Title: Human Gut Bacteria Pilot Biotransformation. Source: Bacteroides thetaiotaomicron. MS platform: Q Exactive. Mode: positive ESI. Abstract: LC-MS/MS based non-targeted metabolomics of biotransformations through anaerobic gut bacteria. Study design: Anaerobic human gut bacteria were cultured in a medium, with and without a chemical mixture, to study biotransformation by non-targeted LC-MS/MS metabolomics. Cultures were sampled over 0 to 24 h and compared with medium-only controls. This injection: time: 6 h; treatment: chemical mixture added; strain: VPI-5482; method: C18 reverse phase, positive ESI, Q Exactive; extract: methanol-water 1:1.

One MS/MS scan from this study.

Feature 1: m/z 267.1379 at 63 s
70.0660(2.4)
86.0972(73.7) C5H12N+ (C5H11NO4S lost)
120.0813(6.6) C8H10N+ (C2H13NO4S lost)
132.1024(89.2) C6H14NO2+ (C4H9NO2S lost)
143.1183(100.0) C7H15N2O+ (C3H8O3S lost)
171.1133(9.5) C8H15N2O2+ (C2H8O2S lost)
189.1239(70.2) C8H17N2O3+ (C2H6OS lost)
-> Formula only (level 4): ion C10H23N2O4S+; adduct uncertain.
